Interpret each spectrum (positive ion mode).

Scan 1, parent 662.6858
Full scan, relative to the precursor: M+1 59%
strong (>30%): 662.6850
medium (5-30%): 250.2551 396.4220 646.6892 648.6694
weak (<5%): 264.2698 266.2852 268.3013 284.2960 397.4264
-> Best ion formula, uncertain: C44H88NO2+. Estimated probability 0.77. tR 860 s.
Peaks:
  662.6850 precursor
  648.6694 C43H86NO2+ (CH2 lost)
  396.4220 C26H54NO+
  284.2960 C18H38NO+
  268.3013 C18H38N+
  266.2852 C18H36N+
  264.2698 C18H34N+
  250.2551 C17H32N+

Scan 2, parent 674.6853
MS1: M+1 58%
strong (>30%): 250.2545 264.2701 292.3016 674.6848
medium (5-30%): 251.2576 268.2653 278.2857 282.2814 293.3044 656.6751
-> Fragments are those of a ceramide. Mass fits Cer 45:1;O2, C45H89NO3, as [M+H-H2O]+. Sum composition; the individual chains are not resolved. tR 861 s.
Peaks:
  674.6848 precursor
  656.6751 C45H86NO+ (H2O lost)
  292.3016 C20H38N+
  282.2814 C18H36NO+
  278.2857 C19H36N+
  268.2653 C17H34NO+
  264.2701 C18H34N+
  250.2545 C17H32N+

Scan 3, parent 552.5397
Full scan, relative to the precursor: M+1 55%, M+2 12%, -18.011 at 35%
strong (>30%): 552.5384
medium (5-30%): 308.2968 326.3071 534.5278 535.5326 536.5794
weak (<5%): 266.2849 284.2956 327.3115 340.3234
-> [M+H-H2O]+ of Cer 35:0;O3, C35H71NO4. Estimated probability 0.90. tR 862 s.
Peaks:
  552.5384 precursor
  534.5278 C35H68NO2+ (H2O lost)
  340.3234 C21H42NO2+
  326.3071 C20H40NO2+
  308.2968 C20H38NO+
  284.2956 C18H38NO+
  266.2849 C18H36N+

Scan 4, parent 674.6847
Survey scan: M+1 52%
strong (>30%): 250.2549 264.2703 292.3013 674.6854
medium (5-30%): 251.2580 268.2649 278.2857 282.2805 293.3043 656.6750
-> [M+H-H2O]+ of Cer 45:1;O2, C45H89NO3 (rule-based lipid annotation). tR 863 s.
Peaks:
  674.6854 precursor
  656.6750 C45H86NO+ (H2O lost)
  292.3013 C20H38N+
  282.2805 C18H36NO+
  278.2857 C19H36N+
  268.2649 C17H34NO+
  264.2703 C18H34N+
  250.2549 C17H32N+

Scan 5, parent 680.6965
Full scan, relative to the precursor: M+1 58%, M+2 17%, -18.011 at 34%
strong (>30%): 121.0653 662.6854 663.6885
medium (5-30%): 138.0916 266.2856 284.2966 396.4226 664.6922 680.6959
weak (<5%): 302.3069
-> Likely formula C44H89NO3 ([M+H]+, ion C44H90NO3+). Class: Sphingolipids. Estimated probability 0.95. tR 864 s.
Peaks:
  680.6959 precursor
  662.6854 C44H88NO2+ (H2O lost)
  396.4226 C26H54NO+
  302.3069 C18H40NO2+
  284.2966 C18H38NO+
  266.2856 C18H36N+
  138.0916 C8H12NO+
  121.0653 C8H9O+

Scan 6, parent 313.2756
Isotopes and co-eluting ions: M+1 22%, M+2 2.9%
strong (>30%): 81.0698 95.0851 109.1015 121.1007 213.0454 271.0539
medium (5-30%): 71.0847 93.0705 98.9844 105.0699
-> Ion formula C19H37O3+; adduct and structure open. Possibly formed in the source. Estimated probability 1.00. tR 865 s.
Peaks:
  121.1007 C9H13+ (C10H24O3 lost)
  109.1015 C8H13+
  105.0699 C8H9+
  95.0851 C7H11+
  93.0705 C7H9+
  81.0698 C6H9+
  71.0847 C5H11+

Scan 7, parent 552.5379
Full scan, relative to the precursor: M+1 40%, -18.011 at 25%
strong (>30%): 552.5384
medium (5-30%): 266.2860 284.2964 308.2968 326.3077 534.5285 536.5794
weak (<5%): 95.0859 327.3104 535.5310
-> Ion formula C35H70NO3+; adduct and structure open. Estimated probability 0.99. tR 865 s.
Peaks:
  552.5384 precursor
  534.5285 C35H68NO2+ (H2O lost)
  326.3077 C20H40NO2+
  308.2968 C20H38NO+
  284.2964 C18H38NO+
  266.2860 C18H36N+
  95.0859 C7H11+

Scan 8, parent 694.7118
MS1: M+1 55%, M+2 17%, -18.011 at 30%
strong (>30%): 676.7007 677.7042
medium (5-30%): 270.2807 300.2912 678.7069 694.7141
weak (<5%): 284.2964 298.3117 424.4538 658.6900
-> [M+H]+ of Cer 45:0;O2, C45H91NO3. Estimated probability 0.92. tR 866 s.
Peaks:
  694.7141 precursor
  676.7007 C45H90NO2+ (H2O lost)
  658.6900 C45H88NO+ (2 H2O lost)
  300.2912 C18H38NO2+
  298.3117 C19H40NO+
  284.2964 C18H38NO+
  270.2807 C17H36NO+

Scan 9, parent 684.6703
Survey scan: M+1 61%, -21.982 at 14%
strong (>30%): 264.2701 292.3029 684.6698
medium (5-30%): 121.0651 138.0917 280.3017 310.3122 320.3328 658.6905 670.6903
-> Fragments are those of a ceramide. Mass fits Cer 46:3;O2, C46H87NO3, as [M+H-H2O]+. Only the total of carbons and double bonds is known. tR 867 s.
Peaks:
  684.6698 precursor
  320.3328 C22H42N+
  310.3122 C20H40NO+
  292.3029 C20H38N+
  280.3017 C19H38N+
  264.2701 C18H34N+
  138.0917 C8H12NO+
  121.0651 C8H9O+

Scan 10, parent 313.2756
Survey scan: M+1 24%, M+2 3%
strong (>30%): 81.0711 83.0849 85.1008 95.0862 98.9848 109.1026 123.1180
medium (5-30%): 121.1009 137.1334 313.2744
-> Ion formula C19H37O3+; adduct and structure open. Estimated probability 0.96. tR 868 s.
Peaks:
  313.2744 precursor
  137.1334 C10H17+ (C9H20O3 lost)
  123.1180 C9H15+ (C10H22O3 lost)
  121.1009 C9H13+ (C10H24O3 lost)
  109.1026 C8H13+
  95.0862 C7H11+
  85.1008 C6H13+
  83.0849 C6H11+
  81.0711 C6H9+

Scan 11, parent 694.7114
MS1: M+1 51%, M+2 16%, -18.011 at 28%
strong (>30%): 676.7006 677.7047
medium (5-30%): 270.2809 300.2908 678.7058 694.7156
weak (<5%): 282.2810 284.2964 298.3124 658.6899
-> [M+H]+ of Cer 45:0;O2, C45H91NO3. Estimated probability 0.92. tR 868 s.
Peaks:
  694.7156 precursor
  676.7006 C45H90NO2+ (H2O lost)
  300.2908 C18H38NO2+
  298.3124 C19H40NO+
  284.2964 C18H38NO+
  282.2810 C18H36NO+
  270.2809 C17H36NO+

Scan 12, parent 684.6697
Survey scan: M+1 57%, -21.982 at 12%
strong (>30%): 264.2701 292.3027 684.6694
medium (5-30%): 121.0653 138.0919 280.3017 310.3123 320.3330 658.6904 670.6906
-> [M+H-H2O]+ of Cer 46:3;O2, C46H87NO3 (rule-based lipid annotation). tR 869 s.
Peaks:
  684.6694 precursor
  320.3330 C22H42N+
  310.3123 C20H40NO+
  292.3027 C20H38N+
  280.3017 C19H38N+
  264.2701 C18H34N+
  138.0919 C8H12NO+
  121.0653 C8H9O+

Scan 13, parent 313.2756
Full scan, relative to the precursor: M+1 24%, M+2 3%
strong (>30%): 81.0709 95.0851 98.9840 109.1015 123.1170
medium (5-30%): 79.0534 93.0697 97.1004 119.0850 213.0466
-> Ion formula C19H37O3+; adduct and structure open. Estimated probability 1.00. tR 869 s.
Peaks:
  123.1170 C9H15+ (C10H22O3 lost)
  119.0850 C9H11+ (C10H26O3 lost)
  109.1015 C8H13+
  95.0851 C7H11+
  93.0697 C7H9+
  81.0709 C6H9+

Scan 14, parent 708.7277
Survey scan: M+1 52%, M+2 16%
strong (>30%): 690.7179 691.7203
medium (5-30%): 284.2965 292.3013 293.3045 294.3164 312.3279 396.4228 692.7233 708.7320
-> [M+H]+ of Cer 46:0;O2, C46H93NO3. Estimated probability 0.92. tR 869 s.
Peaks:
  708.7320 precursor
  690.7179 C46H92NO2+ (H2O lost)
  396.4228 C26H54NO+
  312.3279 C20H42NO+
  294.3164 C20H40N+
  292.3013 C20H38N+
  284.2965 C18H38NO+

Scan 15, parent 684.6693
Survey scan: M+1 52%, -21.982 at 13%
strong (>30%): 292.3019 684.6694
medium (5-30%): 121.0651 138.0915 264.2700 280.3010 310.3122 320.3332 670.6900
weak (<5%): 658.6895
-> Level 4: C46H86NO2+. tR 871 s.
Peaks:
  684.6694 precursor
  320.3332 C22H42N+
  310.3122 C20H40NO+
  292.3019 C20H38N+
  280.3010 C19H38N+
  264.2700 C18H34N+
  121.0651 C8H9O+

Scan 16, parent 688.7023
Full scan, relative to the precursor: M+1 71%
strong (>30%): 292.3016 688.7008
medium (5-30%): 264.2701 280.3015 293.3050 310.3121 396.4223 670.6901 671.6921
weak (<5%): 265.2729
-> Ion formula C46H90NO2+; adduct and structure open. Estimated probability 0.99. tR 872 s.
Peaks:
  688.7008 precursor
  670.6901 C46H88NO+ (H2O lost)
  396.4223 C26H54NO+
  310.3121 C20H40NO+
  292.3016 C20H38N+
  280.3015 C19H38N+
  264.2701 C18H34N+

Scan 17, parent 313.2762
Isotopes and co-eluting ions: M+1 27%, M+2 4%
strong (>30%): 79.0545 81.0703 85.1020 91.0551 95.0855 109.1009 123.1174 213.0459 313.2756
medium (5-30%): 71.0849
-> Ion formula C19H37O3+; adduct and structure open. Estimated probability 1.00. tR 873 s.
Peaks:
  313.2756 precursor
  123.1174 C9H15+ (C10H22O3 lost)
  109.1009 C8H13+
  95.0855 C7H11+
  91.0551 C7H7+
  85.1020 C6H13+
  81.0703 C6H9+
  79.0545 C6H7+
  71.0849 C5H11+

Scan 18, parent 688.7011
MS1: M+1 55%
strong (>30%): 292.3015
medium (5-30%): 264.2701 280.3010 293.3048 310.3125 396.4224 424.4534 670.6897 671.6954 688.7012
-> Ion formula C46H90NO2+; adduct and structure open. Class: Sphingolipids. Estimated probability 0.99. tR 874 s.
Peaks:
  688.7012 precursor
  670.6897 C46H88NO+ (H2O lost)
  424.4534 C28H58NO+
  396.4224 C26H54NO+
  310.3125 C20H40NO+
  292.3015 C20H38N+
  280.3010 C19H38N+
  264.2701 C18H34N+

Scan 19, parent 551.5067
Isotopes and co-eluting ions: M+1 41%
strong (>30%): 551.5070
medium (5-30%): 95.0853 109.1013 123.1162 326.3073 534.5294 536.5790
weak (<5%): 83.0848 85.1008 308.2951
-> Ion formula C35H67O4+; adduct and structure open. Class: Glycerolipids. Estimated probability 0.99. tR 874 s.
Peaks:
  551.5070 precursor
  123.1162 C9H15+
  109.1013 C8H13+
  95.0853 C7H11+
  85.1008 C6H13+
  83.0848 C6H11+

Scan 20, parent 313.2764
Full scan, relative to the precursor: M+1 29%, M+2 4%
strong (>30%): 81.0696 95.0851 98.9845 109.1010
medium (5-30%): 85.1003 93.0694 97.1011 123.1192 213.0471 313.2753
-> Ion formula C19H37O3+; adduct and structure open. Estimated probability 1.00. tR 874 s.
Peaks:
  313.2753 precursor
  109.1010 C8H13+
  97.1011 C7H13+
  95.0851 C7H11+
  93.0694 C7H9+
  81.0696 C6H9+

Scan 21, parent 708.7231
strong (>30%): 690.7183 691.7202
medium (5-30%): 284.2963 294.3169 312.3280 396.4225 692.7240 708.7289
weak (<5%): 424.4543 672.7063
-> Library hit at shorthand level: Cer 46:0;O2 | C46H93NO3 | [M+H]+. tR 874 s.
Peaks:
  708.7289 precursor
  690.7183 C46H92NO2+ (H2O lost)
  672.7063 C46H90NO+ (2 H2O lost)
  424.4543 C28H58NO+
  396.4225 C26H54NO+
  312.3280 C20H42NO+
  294.3169 C20H40N+
  284.2963 C18H38NO+

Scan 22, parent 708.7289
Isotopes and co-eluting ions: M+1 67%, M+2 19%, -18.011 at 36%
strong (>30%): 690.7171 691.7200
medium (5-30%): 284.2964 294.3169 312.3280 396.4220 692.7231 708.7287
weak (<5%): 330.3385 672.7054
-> [M+H]+ of Cer 46:0;O2, C46H93NO3. Estimated probability 0.92. tR 876 s.
Peaks:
  708.7287 precursor
  690.7171 C46H92NO2+ (H2O lost)
  672.7054 C46H90NO+ (2 H2O lost)
  396.4220 C26H54NO+
  312.3280 C20H42NO+
  294.3169 C20H40N+
  284.2964 C18H38NO+

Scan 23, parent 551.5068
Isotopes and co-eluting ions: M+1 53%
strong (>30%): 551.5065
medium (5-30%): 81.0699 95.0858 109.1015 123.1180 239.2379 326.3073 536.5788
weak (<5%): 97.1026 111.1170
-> Ion formula C35H67O4+; adduct and structure open. Estimated probability 0.99. tR 876 s.
Peaks:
  551.5065 precursor
  239.2379 C16H31O+
  123.1180 C9H15+
  111.1170 C8H15+
  109.1015 C8H13+
  97.1026 C7H13+
  95.0858 C7H11+
  81.0699 C6H9+

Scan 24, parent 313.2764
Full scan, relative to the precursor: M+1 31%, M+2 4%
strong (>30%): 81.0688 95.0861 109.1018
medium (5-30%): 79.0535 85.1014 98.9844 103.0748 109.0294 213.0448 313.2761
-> Ion formula C19H37O3+; adduct and structure open. Estimated probability 1.00. tR 876 s.
Peaks:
  313.2761 precursor
  109.1018 C8H13+
  103.0748 C5H11O2+
  95.0861 C7H11+
  85.1014 C6H13+
  79.0535 C6H7+

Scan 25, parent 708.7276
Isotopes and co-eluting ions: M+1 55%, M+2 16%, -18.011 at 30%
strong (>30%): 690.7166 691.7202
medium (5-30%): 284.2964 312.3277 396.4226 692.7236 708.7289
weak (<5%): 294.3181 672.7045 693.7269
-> [M+H]+ of Cer 46:0;O2, C46H93NO3. Estimated probability 0.92. tR 877 s.
Peaks:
  708.7289 precursor
  690.7166 C46H92NO2+ (H2O lost)
  396.4226 C26H54NO+
  312.3277 C20H42NO+
  294.3181 C20H40N+
  284.2964 C18H38NO+

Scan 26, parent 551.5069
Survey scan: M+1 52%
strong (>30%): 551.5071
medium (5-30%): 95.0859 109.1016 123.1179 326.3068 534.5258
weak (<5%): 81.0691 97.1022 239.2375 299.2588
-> Ion formula C35H67O4+; adduct and structure open. Estimated probability 0.99. tR 878 s.
Peaks:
  551.5071 precursor
  299.2588 C18H35O3+
  239.2375 C16H31O+
  123.1179 C9H15+
  109.1016 C8H13+
  97.1022 C7H13+
  95.0859 C7H11+
  81.0691 C6H9+

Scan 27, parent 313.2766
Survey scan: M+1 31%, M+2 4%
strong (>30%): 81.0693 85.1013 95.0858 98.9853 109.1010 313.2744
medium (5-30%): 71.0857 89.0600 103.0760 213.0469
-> Ion formula C19H37O3+; adduct and structure open. Estimated probability 1.00. tR 878 s.
Peaks:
  313.2744 precursor
  109.1010 C8H13+
  103.0760 C5H11O2+
  95.0858 C7H11+
  85.1013 C6H13+
  81.0693 C6H9+
  71.0857 C5H11+

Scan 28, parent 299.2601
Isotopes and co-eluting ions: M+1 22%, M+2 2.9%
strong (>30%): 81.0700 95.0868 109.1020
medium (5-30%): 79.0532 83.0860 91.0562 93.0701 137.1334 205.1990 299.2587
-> Ion formula C18H35O3+; adduct and structure open. Estimated probability 0.96. tR 878 s.
Peaks:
  299.2587 precursor
  137.1334 C10H17+ (C8H18O3 lost)
  109.1020 C8H13+ (C10H22O3 lost)
  95.0868 C7H11+
  93.0701 C7H9+
  83.0860 C6H11+
  81.0700 C6H9+

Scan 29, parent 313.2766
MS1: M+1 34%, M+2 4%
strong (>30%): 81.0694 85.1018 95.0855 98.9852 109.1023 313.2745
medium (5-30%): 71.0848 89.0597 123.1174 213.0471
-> Ion formula C19H37O3+; adduct and structure open. Estimated probability 1.00. tR 880 s.
Peaks:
  313.2745 precursor
  123.1174 C9H15+ (C10H22O3 lost)
  109.1023 C8H13+
  95.0855 C7H11+
  85.1018 C6H13+
  81.0694 C6H9+
  71.0848 C5H11+

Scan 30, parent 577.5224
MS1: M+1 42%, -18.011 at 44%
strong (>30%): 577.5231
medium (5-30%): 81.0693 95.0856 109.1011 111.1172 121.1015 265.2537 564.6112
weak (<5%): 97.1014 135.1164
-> Ion formula C37H69O4+; adduct and structure open. Estimated probability 1.00. tR 880 s.
Peaks:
  577.5231 precursor
  265.2537 C18H33O+
  135.1164 C10H15+
  121.1015 C9H13+
  111.1172 C8H15+
  109.1011 C8H13+
  97.1014 C7H13+
  95.0856 C7H11+
  81.0693 C6H9+
